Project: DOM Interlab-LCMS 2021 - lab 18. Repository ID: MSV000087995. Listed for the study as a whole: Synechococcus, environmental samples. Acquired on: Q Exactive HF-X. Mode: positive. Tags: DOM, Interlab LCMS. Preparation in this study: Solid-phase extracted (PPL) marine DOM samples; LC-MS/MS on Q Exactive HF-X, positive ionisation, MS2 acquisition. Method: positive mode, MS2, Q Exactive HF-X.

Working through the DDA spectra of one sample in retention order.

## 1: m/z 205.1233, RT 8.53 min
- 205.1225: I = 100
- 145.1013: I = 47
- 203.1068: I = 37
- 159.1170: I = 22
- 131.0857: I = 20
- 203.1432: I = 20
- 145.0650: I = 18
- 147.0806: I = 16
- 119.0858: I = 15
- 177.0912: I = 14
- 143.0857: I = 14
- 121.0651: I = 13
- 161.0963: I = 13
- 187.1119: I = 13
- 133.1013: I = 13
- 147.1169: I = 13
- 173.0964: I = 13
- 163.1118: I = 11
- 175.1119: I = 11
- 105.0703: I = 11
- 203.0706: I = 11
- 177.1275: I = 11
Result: Ion formula C13H17O2+; adduct and structure open.
Peak assignments: m/z 105.0703 C8H9+; m/z 119.0858 C9H11+ (loss of C4H6O2); m/z 121.0651 C8H9O+ (loss of C5H8O); m/z 131.0857 C10H11+ (loss of C3H6O2); m/z 133.1013 C10H13+ (loss of C3H4O2); m/z 143.0857 C11H11+ (loss of C2H6O2); m/z 145.0650 C10H9O+ (loss of C3H8O); m/z 145.1013 C11H13+ (loss of C2H4O2); m/z 147.0806 C10H11O+ (loss of C3H6O); m/z 147.1169 C11H15+ (loss of C2H2O2); m/z 159.1170 C12H15+ (loss of CH2O2); m/z 161.0963 C11H13O+ (loss of C2H4O); m/z 163.1118 C11H15O+ (loss of C2H2O); m/z 173.0964 C12H13O+ (loss of CH4O); m/z 175.1119 C12H15O+ (loss of CH2O); m/z 177.0912 C11H13O2+ (loss of C2H4); m/z 177.1275 C12H17O+ (loss of CO); m/z 187.1119 C13H15O+ (loss of H2O); m/z 205.1225 C13H17O2+ precursor

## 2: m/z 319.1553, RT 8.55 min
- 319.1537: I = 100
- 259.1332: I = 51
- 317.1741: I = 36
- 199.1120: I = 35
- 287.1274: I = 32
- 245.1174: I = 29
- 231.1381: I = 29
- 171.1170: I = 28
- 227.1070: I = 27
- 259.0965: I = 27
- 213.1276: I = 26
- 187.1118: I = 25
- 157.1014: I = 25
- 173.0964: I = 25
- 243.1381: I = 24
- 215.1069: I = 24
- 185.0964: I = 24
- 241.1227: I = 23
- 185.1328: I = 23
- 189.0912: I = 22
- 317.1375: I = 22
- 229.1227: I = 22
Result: Ion formula C18H23O5+; adduct and structure open.
Peak assignments: m/z 157.1014 C12H13+; m/z 171.1170 C13H15+; m/z 173.0964 C12H13O+; m/z 185.0964 C13H13O+; m/z 185.1328 C14H17+; m/z 187.1118 C13H15O+; m/z 189.0912 C12H13O2+; m/z 199.1120 C14H15O+; m/z 213.1276 C15H17O+; m/z 215.1069 C14H15O2+; m/z 227.1070 C15H15O2+ (loss of C3H8O3); m/z 229.1227 C15H17O2+ (loss of C3H6O3); m/z 231.1381 C15H19O2+ (loss of C3H4O3); m/z 241.1227 C16H17O2+ (loss of C2H6O3); m/z 243.1381 C16H19O2+ (loss of C2H4O3); m/z 245.1174 C15H17O3+ (loss of C3H6O2); m/z 259.0965 C15H15O4+ (loss of C3H8O); m/z 259.1332 C16H19O3+ (loss of C2H4O2); m/z 287.1274 C17H19O4+ (loss of CH4O); m/z 319.1537 C18H23O5+ precursor

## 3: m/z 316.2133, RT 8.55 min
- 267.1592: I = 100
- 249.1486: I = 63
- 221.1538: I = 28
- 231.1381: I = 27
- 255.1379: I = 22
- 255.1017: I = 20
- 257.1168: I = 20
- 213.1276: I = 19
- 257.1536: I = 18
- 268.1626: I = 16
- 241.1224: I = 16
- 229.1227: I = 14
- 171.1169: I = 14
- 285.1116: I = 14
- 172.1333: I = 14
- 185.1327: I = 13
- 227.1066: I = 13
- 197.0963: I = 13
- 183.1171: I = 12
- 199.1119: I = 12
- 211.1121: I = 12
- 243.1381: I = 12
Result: C16H30NO5+; most likely C16H26O5 as [M+NH4]+. No structure assigned.
Peak assignments: m/z 171.1169 C13H15+; m/z 172.1333 C9H18NO2+; m/z 183.1171 C14H15+; m/z 185.1327 C14H17+; m/z 199.1119 C14H15O+; m/z 213.1276 C15H17O+; m/z 221.1538 C14H21O2+ (loss of C2H9NO3); m/z 231.1381 C15H19O2+ (loss of CH11NO3); m/z 249.1486 C15H21O3+ (loss of CH9NO2); m/z 267.1592 C15H23O4+ (loss of CH7NO)

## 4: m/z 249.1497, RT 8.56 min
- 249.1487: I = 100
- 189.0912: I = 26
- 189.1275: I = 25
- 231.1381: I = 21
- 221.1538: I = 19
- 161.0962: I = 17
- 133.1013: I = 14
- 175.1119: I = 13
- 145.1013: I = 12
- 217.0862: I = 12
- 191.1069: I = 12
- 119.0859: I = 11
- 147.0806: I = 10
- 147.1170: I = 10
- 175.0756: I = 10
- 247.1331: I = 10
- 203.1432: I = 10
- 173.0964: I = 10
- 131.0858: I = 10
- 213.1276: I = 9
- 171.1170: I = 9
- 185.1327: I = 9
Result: Ion formula C15H21O3+; adduct and structure open. Co-elutes with 3, which gives this ion as a fragment: possibly formed in the source.
Peak assignments: m/z 119.0859 C9H11+; m/z 131.0858 C10H11+; m/z 133.1013 C10H13+; m/z 145.1013 C11H13+; m/z 147.0806 C10H11O+; m/z 147.1170 C11H15+; m/z 161.0962 C11H13O+ (loss of C4H8O2); m/z 171.1170 C13H15+ (loss of C2H6O3); m/z 173.0964 C12H13O+ (loss of C3H8O2); m/z 175.0756 C11H11O2+ (loss of C4H10O); m/z 175.1119 C12H15O+ (loss of C3H6O2); m/z 185.1327 C14H17+ (loss of CH2O2 + H2O); m/z 189.0912 C12H13O2+ (loss of C3H8O); m/z 189.1275 C13H17O+ (loss of C2H4O2); m/z 191.1069 C12H15O2+ (loss of C3H6O); m/z 203.1432 C14H19O+ (loss of CH2O2); m/z 213.1276 C15H17O+ (loss of 2 H2O); m/z 221.1538 C14H21O2+ (loss of CO); m/z 231.1381 C15H19O2+ (loss of H2O); m/z 249.1487 C15H21O3+ precursor

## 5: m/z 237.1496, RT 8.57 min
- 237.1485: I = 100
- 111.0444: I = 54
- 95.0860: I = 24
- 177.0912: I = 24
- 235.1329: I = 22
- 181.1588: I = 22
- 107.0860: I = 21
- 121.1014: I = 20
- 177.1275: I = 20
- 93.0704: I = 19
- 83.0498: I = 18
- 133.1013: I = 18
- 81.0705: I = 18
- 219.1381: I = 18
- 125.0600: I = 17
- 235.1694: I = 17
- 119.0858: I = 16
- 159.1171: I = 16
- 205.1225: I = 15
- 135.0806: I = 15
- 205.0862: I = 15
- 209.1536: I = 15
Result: Ion formula C14H21O3+; adduct and structure open.
Peak assignments: m/z 81.0705 C6H9+; m/z 83.0498 C5H7O+; m/z 93.0704 C7H9+; m/z 95.0860 C7H11+; m/z 107.0860 C8H11+; m/z 111.0444 C6H7O2+; m/z 119.0858 C9H11+; m/z 121.1014 C9H13+; m/z 125.0600 C7H9O2+; m/z 133.1013 C10H13+; m/z 135.0806 C9H11O+; m/z 159.1171 C12H15+ (loss of C2H6O3); m/z 177.0912 C11H13O2+ (loss of C3H8O); m/z 177.1275 C12H17O+ (loss of C2H4O2); m/z 181.1588 C12H21O+ (loss of C2O2); m/z 205.1225 C13H17O2+ (loss of CH4O); m/z 209.1536 C13H21O2+ (loss of CO); m/z 219.1381 C14H19O2+ (loss of H2O); m/z 237.1485 C14H21O3+ precursor

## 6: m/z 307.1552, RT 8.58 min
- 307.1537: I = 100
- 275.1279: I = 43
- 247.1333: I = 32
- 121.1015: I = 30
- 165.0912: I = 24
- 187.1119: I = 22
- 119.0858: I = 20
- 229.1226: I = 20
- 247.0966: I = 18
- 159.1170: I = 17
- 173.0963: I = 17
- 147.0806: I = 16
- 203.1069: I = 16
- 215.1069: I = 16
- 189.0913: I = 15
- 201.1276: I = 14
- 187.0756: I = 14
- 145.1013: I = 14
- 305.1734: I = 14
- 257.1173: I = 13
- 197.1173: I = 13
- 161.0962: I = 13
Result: C17H23O5+; most likely C17H22O5 as [M+H]+. No structure assigned.
Peak assignments: m/z 119.0858 C9H11+; m/z 121.1015 C9H13+; m/z 145.1013 C11H13+; m/z 147.0806 C10H11O+; m/z 159.1170 C12H15+; m/z 161.0962 C11H13O+; m/z 165.0912 C10H13O2+; m/z 173.0963 C12H13O+; m/z 187.0756 C12H11O2+; m/z 187.1119 C13H15O+; m/z 189.0913 C12H13O2+; m/z 197.1173 C11H17O3+; m/z 201.1276 C14H17O+; m/z 203.1069 C13H15O2+; m/z 215.1069 C14H15O2+ (loss of C3H8O3); m/z 229.1226 C15H17O2+ (loss of C2H6O3); m/z 247.0966 C14H15O4+ (loss of C3H8O); m/z 247.1333 C15H19O3+ (loss of C2H4O2); m/z 257.1173 C16H17O3+ (loss of CH6O2); m/z 275.1279 C16H19O4+ (loss of CH4O); m/z 307.1537 C17H23O5+ precursor

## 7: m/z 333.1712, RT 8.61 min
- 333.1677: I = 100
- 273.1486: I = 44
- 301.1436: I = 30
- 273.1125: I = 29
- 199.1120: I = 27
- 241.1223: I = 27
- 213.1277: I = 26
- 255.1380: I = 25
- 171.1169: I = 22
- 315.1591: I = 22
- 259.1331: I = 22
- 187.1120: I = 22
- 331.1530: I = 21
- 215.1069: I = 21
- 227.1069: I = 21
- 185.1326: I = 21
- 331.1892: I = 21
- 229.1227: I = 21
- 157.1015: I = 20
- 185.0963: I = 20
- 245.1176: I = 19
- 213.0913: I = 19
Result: Unknown.

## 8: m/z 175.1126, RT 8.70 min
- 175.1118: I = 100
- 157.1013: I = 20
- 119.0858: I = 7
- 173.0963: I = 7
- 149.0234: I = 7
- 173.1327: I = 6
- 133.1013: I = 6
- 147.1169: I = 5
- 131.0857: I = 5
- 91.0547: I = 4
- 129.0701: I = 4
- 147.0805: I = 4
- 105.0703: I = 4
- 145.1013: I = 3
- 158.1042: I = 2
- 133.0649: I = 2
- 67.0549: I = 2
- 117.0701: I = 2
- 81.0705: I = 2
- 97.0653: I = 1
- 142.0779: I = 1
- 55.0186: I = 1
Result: Ion formula C12H15O+; adduct and structure open. May be an in-source fragment.
Peak assignments: m/z 55.0186 C3H3O+; m/z 67.0549 C5H7+; m/z 81.0705 C6H9+ (loss of C6H6O); m/z 91.0547 C7H7+ (loss of C5H8O); m/z 97.0653 C6H9O+ (loss of C6H6); m/z 105.0703 C8H9+ (loss of C4H6O); m/z 117.0701 C9H9+ (loss of C3H6O); m/z 119.0858 C9H11+ (loss of C3H4O); m/z 129.0701 C10H9+ (loss of C2H6O); m/z 131.0857 C10H11+ (loss of C2H4O); m/z 133.0649 C9H9O+ (loss of C3H6); m/z 133.1013 C10H13+ (loss of C2H2O); m/z 145.1013 C11H13+ (loss of CH2O); m/z 147.0805 C10H11O+ (loss of C2H4); m/z 147.1169 C11H15+ (loss of CO); m/z 157.1013 C12H13+ (loss of H2O); m/z 175.1118 C12H15O+ precursor

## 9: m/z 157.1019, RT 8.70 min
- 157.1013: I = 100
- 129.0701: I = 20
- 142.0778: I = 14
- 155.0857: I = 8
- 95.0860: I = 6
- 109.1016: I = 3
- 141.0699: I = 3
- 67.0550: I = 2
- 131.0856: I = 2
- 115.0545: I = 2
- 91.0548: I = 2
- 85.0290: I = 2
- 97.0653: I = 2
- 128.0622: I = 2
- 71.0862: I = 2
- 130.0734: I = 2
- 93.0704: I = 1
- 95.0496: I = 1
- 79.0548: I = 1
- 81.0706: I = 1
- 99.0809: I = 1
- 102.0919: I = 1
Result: Ion formula C12H13+; adduct and structure open. May be an in-source fragment.
Peak assignments: m/z 67.0550 C5H7+ (loss of C7H6); m/z 79.0548 C6H7+ (loss of C6H6); m/z 81.0706 C6H9+ (loss of C6H4); m/z 91.0548 C7H7+ (loss of C5H6); m/z 93.0704 C7H9+ (loss of C5H4); m/z 115.0545 C9H7+ (loss of C3H6); m/z 129.0701 C10H9+ (loss of C2H4); m/z 131.0856 C10H11+ (loss of C2H2); m/z 141.0699 C11H9+ (loss of CH4); m/z 142.0778 C11H10+•; m/z 157.1013 C12H13+ precursor

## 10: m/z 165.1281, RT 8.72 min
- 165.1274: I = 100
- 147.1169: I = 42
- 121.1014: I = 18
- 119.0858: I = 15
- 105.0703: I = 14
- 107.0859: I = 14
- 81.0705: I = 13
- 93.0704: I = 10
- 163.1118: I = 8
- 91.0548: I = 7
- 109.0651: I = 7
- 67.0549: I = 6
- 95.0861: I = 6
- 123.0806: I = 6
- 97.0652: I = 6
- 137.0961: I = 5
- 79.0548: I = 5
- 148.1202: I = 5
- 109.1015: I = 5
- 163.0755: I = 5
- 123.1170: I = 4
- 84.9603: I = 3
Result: Ion formula C11H17O+; adduct and structure open. Class: Organooxygen compounds.
Peak assignments: m/z 67.0549 C5H7+ (loss of C6H10O); m/z 79.0548 C6H7+ (loss of C5H10O); m/z 81.0705 C6H9+ (loss of C5H8O); m/z 91.0548 C7H7+ (loss of C4H10O); m/z 93.0704 C7H9+ (loss of C4H8O); m/z 95.0861 C7H11+ (loss of C4H6O); m/z 97.0652 C6H9O+ (loss of C5H8); m/z 105.0703 C8H9+ (loss of C3H8O); m/z 107.0859 C8H11+ (loss of C3H6O); m/z 109.0651 C7H9O+ (loss of C4H8); m/z 109.1015 C8H13+ (loss of C3H4O); m/z 119.0858 C9H11+ (loss of C2H6O); m/z 121.1014 C9H13+ (loss of C2H4O); m/z 123.0806 C8H11O+ (loss of C3H6); m/z 123.1170 C9H15+ (loss of C2H2O); m/z 137.0961 C9H13O+ (loss of C2H4); m/z 147.1169 C11H15+ (loss of H2O); m/z 165.1274 C11H17O+ precursor

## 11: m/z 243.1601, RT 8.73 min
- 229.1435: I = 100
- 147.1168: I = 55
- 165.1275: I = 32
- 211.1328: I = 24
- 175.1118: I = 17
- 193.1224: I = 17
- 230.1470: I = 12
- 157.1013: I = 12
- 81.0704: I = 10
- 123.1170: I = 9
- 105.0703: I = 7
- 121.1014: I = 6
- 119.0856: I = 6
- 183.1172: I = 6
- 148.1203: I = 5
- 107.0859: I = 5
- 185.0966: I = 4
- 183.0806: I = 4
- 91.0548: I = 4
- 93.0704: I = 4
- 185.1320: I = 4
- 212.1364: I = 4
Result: Ion formula C13H23O4+; adduct and structure open.
Peak assignments: m/z 81.0704 C6H9+; m/z 91.0548 C7H7+; m/z 105.0703 C8H9+; m/z 107.0859 C8H11+; m/z 119.0856 C9H11+; m/z 121.1014 C9H13+; m/z 123.1170 C9H15+; m/z 147.1168 C11H15+ (loss of C2H8O4); m/z 157.1013 C12H13+ (loss of CH10O4); m/z 165.1275 C11H17O+ (loss of C2H6O3); m/z 175.1118 C12H15O+ (loss of CH8O3); m/z 193.1224 C12H17O2+ (loss of CH6O2); m/z 211.1328 C12H19O3+ (loss of CH4O); m/z 229.1435 C12H21O4+ (loss of CH2)

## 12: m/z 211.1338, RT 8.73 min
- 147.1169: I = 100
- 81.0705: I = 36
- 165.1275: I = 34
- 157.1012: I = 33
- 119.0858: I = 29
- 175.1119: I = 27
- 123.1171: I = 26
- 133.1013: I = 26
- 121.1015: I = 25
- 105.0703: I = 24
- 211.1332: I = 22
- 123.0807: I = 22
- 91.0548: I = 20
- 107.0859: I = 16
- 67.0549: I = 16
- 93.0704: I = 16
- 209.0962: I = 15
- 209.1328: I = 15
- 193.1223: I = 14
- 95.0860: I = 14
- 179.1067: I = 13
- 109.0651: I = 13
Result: Ion formula C12H19O3+; adduct and structure open. Possibly an in-source product of 11.
Peak assignments: m/z 67.0549 C5H7+; m/z 81.0705 C6H9+; m/z 91.0548 C7H7+; m/z 93.0704 C7H9+; m/z 95.0860 C7H11+; m/z 105.0703 C8H9+; m/z 107.0859 C8H11+; m/z 109.0651 C7H9O+; m/z 119.0858 C9H11+ (loss of C3H8O3); m/z 121.1015 C9H13+ (loss of C3H6O3); m/z 123.0807 C8H11O+ (loss of C4H8O2); m/z 123.1171 C9H15+ (loss of C3H4O3); m/z 133.1013 C10H13+ (loss of C2H6O3); m/z 147.1169 C11H15+ (loss of CH2O2 + H2O); m/z 157.1012 C12H13+ (loss of 3 H2O); m/z 165.1275 C11H17O+ (loss of CH2O2); m/z 175.1119 C12H15O+ (loss of 2 H2O); m/z 179.1067 C11H15O2+ (loss of CH4O); m/z 193.1223 C12H17O2+ (loss of H2O); m/z 211.1332 C12H19O3+ precursor
